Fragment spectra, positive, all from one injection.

spec = Spectrum(SpectrumId=1, Pepmass=162.0662, Z="1+", CollisionEnergy=35, ms2=[(162.0656,999,"precursor"),(134.0708,939,"C7H8N3+"),(107.0599,486,"C6H7N2+"),(80.0491,232,"C5H6N+"),(135.0549,110,"C7H7N2O+"),(117.0446,90,"C7H5N2+"),(90.0334,86,"C6H4N+"),(145.0394,82,"C8H5N2O+"),(91.0538,77,"C7H7+"),(42.0338,61,"C2H4N+"),(106.0648,59,"C7H8N+"),(55.0801,55),(62.0147,47),(99.1012,47)])
C8H8N3O+; most likely C8H7N3O as [M+H]+. No structure assigned. (p = 0.96). Eluted at 234 s.

spec = Spectrum(SpectrumId=2, Pepmass=312.2171, Z="1+", CollisionEnergy=35, ms2=[(85.0281,999,"C4H5O2+"),(123.1164,310,"C9H15+"),(81.0696,112,"C6H9+"),(67.0539,100,"C5H7+"),(312.2162,99,"precursor"),(60.0805,87,"C3H10N+"),(219.0565,45),(93.0695,42,"C7H9+"),(253.1427,31),(149.0957,26),(144.1018,25),(103.0387,23),(95.0852,22),(151.1114,21)])
Lipid: CAR 10:2 (C17H29NO4, [M+H]+). Eluted at 342 s.

spec = Spectrum(SpectrumId=3, Pepmass=627.5345, Z="1+", CollisionEnergy=35, ms2=[(341.3044,999,"C21H41O3+"),(627.5336,583,"precursor"),(95.0852,570,"C7H11+"),(91.0539,439,"C7H7+"),(81.0696,421,"C6H9+"),(67.0540,337,"C5H7+"),(119.0852,291,"C9H11+"),(105.0695,265,"C8H9+"),(79.0539,256,"C6H7+"),(93.0696,251,"C7H9+"),(71.0853,249,"C5H11+"),(109.1008,219,"C8H13+"),(133.1008,176,"C10H13+"),(69.0696,166,"C5H9+")])
Ion formula C41H71O4+; adduct and structure open. Likely class: Glycerolipids. (p = 0.96). Eluted at 335 s.

spec = Spectrum(SpectrumId=4, Pepmass=162.0662, Z="1+", CollisionEnergy=35, ms2=[(134.0707,999,"C7H8N3+"),(162.0656,950,"precursor"),(107.0599,536,"C6H7N2+"),(80.0491,260,"C5H6N+"),(117.0443,86,"C7H5N2+"),(135.0552,78,"C7H7N2O+"),(145.0394,54,"C8H5N2O+"),(90.0333,52,"C6H4N+"),(121.0644,49),(93.0444,39),(44.0492,39),(68.0128,38),(42.0337,35),(121.0886,35)])
C8H8N3O+; most likely C8H7N3O as [M+H]+. No structure assigned. (p = 0.95). Eluted at 280 s.

spec = Spectrum(SpectrumId=5, Pepmass=249.1070, Z="1+", CollisionEnergy=35, ms2=[(136.0477,999,"C4H7N3NaO+"),(114.0658,342,"C4H8N3O+"),(102.0910,241,"C5H12NO+"),(148.0753,163),(121.0644,125),(84.0806,58,"C5H10N+"),(44.0494,57,"C2H6N+"),(87.0436,37),(148.8548,34),(55.9688,30),(143.8519,29),(183.2078,28)])
Ion formula C8H14N6NaO2+; adduct and structure open. This ion alone may not settle the call. (p = 0.94). Eluted at 253 s.

spec = Spectrum(SpectrumId=6, Pepmass=305.2477, Z="1+", CollisionEnergy=35, ms2=[(95.0852,999,"C7H11+"),(93.0695,975,"C7H9+"),(121.1010,912,"C9H13+"),(81.0697,771,"C6H9+"),(107.0853,747,"C8H11+"),(149.1324,485,"C11H17+"),(98.0777,471),(119.0847,429,"C9H11+"),(97.1009,406,"C7H13+"),(63.9699,361),(55.8989,346),(94.9060,345),(137.9749,334),(232.0413,330)])
Ion formula C20H33O2+; adduct and structure open. (p = 1.00). Eluted at 361 s.
Possible structures for C20H32O2 [M+H]+ (probability): 0.09 Methandriol, CC12CCC(O)CC1=CCC1C2CCC2(C)C1CCC2(C)O; 0.91 not listed

spec = Spectrum(SpectrumId=7, Pepmass=135.0552, Z="1+", CollisionEnergy=35, ms2=[(80.0491,999,"C5H6N+"),(108.0440,963,"C6H6NO+"),(78.0335,701,"C5H4N+"),(96.0440,581,"C5H6NO+"),(135.0548,379,"precursor"),(107.0599,247,"C6H7N2+"),(51.0227,229,"C4H3+"),(95.0488,224,"C6H7O+"),(92.0366,199,"C5H4N2+•"),(53.0383,188,"C4H5+"),(91.0537,178),(92.0252,140,"C6H4O+•"),(77.0383,136,"C6H5+"),(79.0539,108,"C6H7+")])
Ion formula C7H7N2O+; adduct and structure open. (p = 1.00). Eluted at 228 s.

spec = Spectrum(SpectrumId=8, Pepmass=386.2385, Z="1+", CollisionEnergy=35, ms2=[(103.0386,999,"C4H7O3+"),(89.0594,224,"C4H9O2+"),(59.0489,155,"C3H7O+"),(87.0437,144,"C4H7O2+"),(133.0854,109,"C6H13O3+"),(147.0649,100,"C6H11O4+"),(59.0601,89),(103.0750,79,"C5H11O2+"),(117.0541,70,"C5H9O3+"),(147.1015,54,"C7H15O3+"),(205.1062,35),(131.0697,24),(317.3297,23),(191.0911,22)])
C16H36NO9+; most likely C16H32O9 as [M+NH4]+. No structure assigned. (p = 0.99). Eluted at 353 s.
Possible structures for C16H32O9 [M+NH4]+ (probability): 0.50 COCCOCCOCCOCCOCCOCCOCC(=O)OC; 0.08 COCCOCCOCCOCCOCCOCCOCCC(=O)O; 0.42 not listed

spec = Spectrum(SpectrumId=9, Pepmass=213.1597, Z="1+", CollisionEnergy=35, ms2=[(95.0852,999,"C7H11+"),(154.1221,634,"C9H16NO+"),(213.1592,438,"precursor"),(59.0601,333,"C2H7N2+"),(67.0539,250,"C5H7+"),(91.0540,180,"C7H7+"),(93.0697,150,"C7H9+"),(42.0337,147,"C2H4N+"),(109.1007,101,"C8H13+"),(119.0851,87,"C9H11+"),(201.0764,78),(80.0178,61),(122.9998,58)])
Ion formula C11H21N2O2+; adduct and structure open. (p = 0.99). Eluted at 358 s.

spec = Spectrum(SpectrumId=10, Pepmass=182.0747, Z="1+", CollisionEnergy=35, ms2=[(58.0649,999,"C3H8N+"),(59.0727,387),(95.9899,184,"C4H2NS+"),(182.0743,148,"precursor"),(82.0648,119,"C5H8N+"),(109.0756,75,"C6H9N2+"),(123.0008,70,"C5H3N2S+"),(98.9750,70),(136.1026,55),(55.0540,54,"C4H7+"),(96.9852,54,"C3HN2S+"),(167.0509,51),(56.9646,45),(42.0337,26)])
Ion formula C8H12N3S+; adduct and structure open. (p = 0.96). Eluted at 372 s.

spec = Spectrum(SpectrumId=11, Pepmass=89.0709, Z="1+", CollisionEnergy=35, ms2=[(43.0289,999),(89.0705,127,"precursor"),(72.0440,120,"C3H6NO+"),(44.0493,119,"C2H6N+"),(45.0333,116),(45.0446,43),(71.0602,31)])
C3H9N2O+; most likely C3H8N2O as [M+H]+. No structure assigned. (p = 0.97). Eluted at 388 s.
Possible structures for C3H8N2O [M+H]+ (probability): 0.22 2-hydroxypropanimidamide, CC(O)C(=N)N; 0.04 alaninamide, CC(N)C(N)=O; 0.74 not listed

spec = Spectrum(SpectrumId=12, Pepmass=117.0481, Z="1+", CollisionEnergy=35, ms2=[(59.0601,999,"C2H7N2+"),(42.0336,326,"C2H4N+"),(89.0164,53,"C2H5N2S+"),(117.0477,44,"precursor"),(102.0242,43),(43.0288,21)])
Ion formula C4H9N2S+; adduct and structure open. (p = 0.95). Eluted at 370 s.

spec = Spectrum(SpectrumId=13, Pepmass=200.1281, Z="1+", CollisionEnergy=35, ms2=[(67.0539,999,"C5H7+"),(140.1065,585,"C8H14NO+"),(200.1275,522,"precursor"),(95.0488,521,"C6H7O+"),(71.0488,277,"C4H7O+"),(70.0648,236,"C4H8N+"),(88.0754,216,"C4H10NO+"),(142.0859,176,"C7H12NO2+"),(182.1171,146,"C10H16NO2+"),(41.0385,125,"C3H5+"),(177.1572,112),(55.0542,101,"C4H7+")])
Ion formula C10H18NO3+; adduct and structure open. (p = 1.00). Eluted at 391 s.

spec = Spectrum(SpectrumId=14, Pepmass=273.0844, Z="1+", CollisionEnergy=35, ms2=[(137.0453,999,"C5H5N4O+")])
Ion formula C10H9N8O2+; adduct and structure open. (p = 0.98). Eluted at 270 s.

spec = Spectrum(SpectrumId=15, Pepmass=160.0968, Z="1+", CollisionEnergy=35, ms2=[(98.0960,999,"C6H12N+"),(160.0963,719,"precursor"),(83.0726,423),(58.0649,361,"C3H8N+"),(82.0647,84,"C5H8N+"),(42.0337,46,"C2H4N+"),(72.0805,44,"C4H10N+"),(88.0391,40),(100.0756,32),(103.0626,23),(101.8705,22)])
Ion formula C7H14NO3+; adduct and structure open. (p = 0.99). Eluted at 383 s.

spec = Spectrum(SpectrumId=16, Pepmass=153.0658, Z="1+", CollisionEnergy=35, ms2=[(135.0548,999,"C7H7N2O+"),(108.0440,935,"C6H6NO+"),(80.0491,691,"C5H6N+"),(96.0440,449,"C5H6NO+"),(153.0654,369,"precursor"),(78.0335,290,"C5H4N+"),(107.0600,207,"C6H7N2+"),(53.0383,57,"C4H5+"),(92.0365,50),(119.0600,41),(51.0227,27)])
C7H9N2O2+; most likely C7H8N2O2 as [M+H]+. No structure assigned. (p = 0.98). Eluted at 232 s.
Possible structures for C7H8N2O2 [M+H]+ (probability): 0.57 2-(methylamino)pyridine-3-carboxylic acid, CNc1ncccc1C(=O)O; 0.43 not listed

spec = Spectrum(SpectrumId=17, Pepmass=730.5383, Z="1+", CollisionEnergy=35, ms2=[(184.0732,999,"C5H15NO4P+"),(86.0963,108,"C5H12N+"),(124.9997,64,"C2H6O4P+"),(730.5374,38,"precursor")])
Ion formula C40H77NO8P+; adduct and structure open. (p = 1.00). Eluted at 207 s.

spec = Spectrum(SpectrumId=18, Pepmass=575.5029, Z="1+", CollisionEnergy=35, ms2=[(95.0852,999,"C7H11+"),(81.0695,943,"C6H9+"),(575.5026,932,"precursor"),(67.0539,663,"C5H7+"),(109.1008,455,"C8H13+"),(71.0852,308,"C5H11+"),(147.0800,292,"C10H11O+"),(83.0852,279,"C6H11+"),(69.0695,264,"C5H9+"),(123.1164,224,"C9H15+"),(85.1008,211,"C6H13+"),(93.0695,202,"C7H9+"),(79.0539,192,"C6H7+"),(97.1008,191,"C7H13+")])
C37H67O4+; most likely C37H68O5 as [M+H-H2O]+. No structure assigned. (p = 0.93). Eluted at 338 s.

spec = Spectrum(SpectrumId=19, Pepmass=154.1227, Z="1+", CollisionEnergy=35, ms2=[(55.0176,999,"C3H3O+"),(154.1221,742,"precursor"),(67.0539,584,"C5H7+"),(95.0851,484,"C7H11+"),(91.0538,216,"C7H7+"),(58.0648,210,"C3H8N+"),(93.0695,159,"C7H9+"),(59.0726,152),(137.0955,131,"C9H13O+"),(60.0636,106),(59.0602,105),(55.0541,95,"C4H7+"),(119.0853,94,"C9H11+"),(81.0696,88,"C6H9+")])
Ion formula C9H16NO+; adduct and structure open. (p = 1.00). Eluted at 371 s.

spec = Spectrum(SpectrumId=20, Pepmass=785.6519, Z="1+", CollisionEnergy=35, ms2=[(184.0732,999,"C5H15NO4P+"),(86.0963,96,"C5H12N+"),(124.9996,64,"C2H6O4P+")])
sphingomyelin; SM 40:2;O2; C45H89N2O6P; [M+H]+. Eluted at 314 s.

spec = Spectrum(SpectrumId=21, Pepmass=314.2328, Z="1+", CollisionEnergy=35, ms2=[(85.0281,999,"C4H5O2+"),(120.0804,351,"C8H10N+"),(121.0837,261),(60.0805,87,"C3H10N+"),(314.2320,63,"precursor"),(144.1016,25),(69.0696,21)])
Ion formula C17H32NO4+; adduct and structure open. (p = 0.99). Eluted at 320 s.

spec = Spectrum(SpectrumId=22, Pepmass=152.0705, Z="1+", CollisionEnergy=35, ms2=[(107.0726,999,"C7H9N+•"),(152.0702,939,"precursor"),(58.0649,678),(59.0727,400),(108.0807,193,"C7H10N+"),(106.0649,182,"C7H8N+"),(124.0751,134,"C7H10NO+"),(79.0540,133,"C6H7+"),(134.0598,111,"C8H8NO+"),(45.0334,104,"C2H5O+"),(42.9346,88),(41.0580,80),(121.0382,79)])
C8H10NO2+; most likely C8H9NO2 as [M+H]+. No structure assigned. (p = 0.96). Eluted at 368 s.

spec = Spectrum(SpectrumId=23, Pepmass=134.1176, Z="1+", CollisionEnergy=35, ms2=[(86.0960,999,"C5H12N+"),(72.0804,953,"C4H10N+"),(134.1171,849,"precursor"),(90.0910,345,"C4H12NO+"),(58.0648,319,"C3H8N+"),(45.0333,231,"C2H5O+"),(42.0337,100,"C2H4N+"),(44.0493,82,"C2H6N+"),(70.0646,71,"C4H8N+"),(96.0108,70),(49.0311,65),(127.0324,65),(44.9646,58)])
Ion formula C6H16NO2+; adduct and structure open. (p = 1.00). Eluted at 379 s.

spec = Spectrum(SpectrumId=24, Pepmass=308.1857, Z="1+", CollisionEnergy=35, ms2=[(85.0281,999,"C4H5O2+"),(147.0800,173,"C10H11O+"),(165.0906,91,"C10H13O2+"),(123.0436,71,"C7H7O2+"),(249.1117,56,"C14H17O4+"),(308.1853,56,"precursor"),(89.0594,31),(60.0805,29),(79.0539,24),(57.0697,24)])
Ion formula C17H26NO4+; adduct and structure open. (p = 1.00). Eluted at 344 s.

spec = Spectrum(SpectrumId=25, Pepmass=149.0710, Z="1+", CollisionEnergy=35, ms2=[(104.0491,999,"C7H6N+"),(121.0643,567),(91.0539,383,"C7H7+"),(149.0705,369,"precursor"),(131.0599,274,"C8H7N2+"),(109.0644,204,"C7H9O+"),(132.0440,184,"C8H6NO+"),(95.0488,166,"C6H7O+"),(94.0409,133,"C6H6O+•"),(77.0383,109,"C6H5+"),(41.0384,104,"C3H5+"),(105.0331,98,"C7H5O+"),(65.0383,90,"C5H5+"),(121.0473,77)])
Ion formula C8H9N2O+; adduct and structure open. (p = 0.99). Eluted at 200 s.

spec = Spectrum(SpectrumId=26, Pepmass=342.2639, Z="1+", CollisionEnergy=35, ms2=[(85.0281,999,"C4H5O2+"),(60.0805,97,"C3H10N+"),(342.2632,91,"precursor"),(144.1016,40,"C7H14NO2+"),(163.1477,22)])
Ion formula C19H36NO4+; adduct and structure open. (p = 1.00). Eluted at 322 s.

spec = Spectrum(SpectrumId=27, Pepmass=199.1012, Z="1+", CollisionEnergy=35, ms2=[(58.0649,999,"C3H8N+"),(182.0743,546,"C8H12N3S+"),(59.0727,478),(57.9346,195),(116.9715,186),(82.0648,134,"C5H8N+"),(109.0756,131,"C6H9N2+"),(98.9610,127),(74.0961,100,"C4H12N+"),(167.0506,98),(75.9451,87),(95.9899,85,"C4H2NS+"),(123.0007,83),(74.9306,63)])
Ion formula C8H15N4S+; adduct and structure open. This ion alone may not settle the call. (p = 0.94). Eluted at 372 s.

spec = Spectrum(SpectrumId=28, Pepmass=105.0658, Z="1+", CollisionEnergy=35, ms2=[(87.0550,999,"C3H7N2O+"),(45.0445,783),(43.0176,660,"C2H3O+"),(61.0281,447,"C2H5O2+"),(60.0805,357),(105.0655,296,"precursor"),(45.0333,217,"C2H5O+"),(61.0839,151),(60.0442,141,"C2H6NO+"),(105.0693,120),(59.0683,114),(58.0650,102),(42.0337,81,"C2H4N+"),(95.0490,74)])
C3H9N2O2+; most likely C3H8N2O2 as [M+H]+. No structure assigned. (p = 0.92). Eluted at 382 s.
Possible structures for C3H8N2O2 [M+H]+ (probability): 0.07 3-hydrazinylpropanoic acid, NNCCC(=O)O; 0.07 CN=NC(C)(O)O (in silico); 0.86 not listed

spec = Spectrum(SpectrumId=29, Pepmass=261.1809, Z="1+", CollisionEnergy=35, ms2=[(144.1015,999,"C7H14NO2+"),(118.0858,314,"C5H12NO2+")])
Ion formula probably C12H25N2O4+. (p = 0.52). Eluted at 398 s.

spec = Spectrum(SpectrumId=30, Pepmass=601.5187, Z="1+", CollisionEnergy=35, ms2=[(601.5173,999,"precursor"),(95.0852,930,"C7H11+"),(81.0696,929,"C6H9+"),(67.0539,910,"C5H7+"),(109.1008,499,"C8H13+"),(93.0695,446,"C7H9+"),(69.0696,410,"C5H9+"),(83.0852,360,"C6H11+"),(79.0539,334,"C6H7+"),(121.1009,302,"C9H13+"),(107.0852,283,"C8H11+"),(91.0539,202,"C7H7+"),(97.1009,199,"C7H13+"),(123.1164,171,"C9H15+")])
Ion formula C39H69O4+; adduct and structure open. (p = 0.99). Eluted at 337 s.

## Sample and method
Species: Homo sapiens
Instrument: Thermo Orbitrap Fusion Lumos Tribrid
Material: bone marrow serum
Time: day 28 after CAR T infusion
Clinical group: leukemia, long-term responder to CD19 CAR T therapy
Treatment: CD19 CAR T cell therapy
Method: HILIC positive
Sample: outcome: Long-term responders
Dataset: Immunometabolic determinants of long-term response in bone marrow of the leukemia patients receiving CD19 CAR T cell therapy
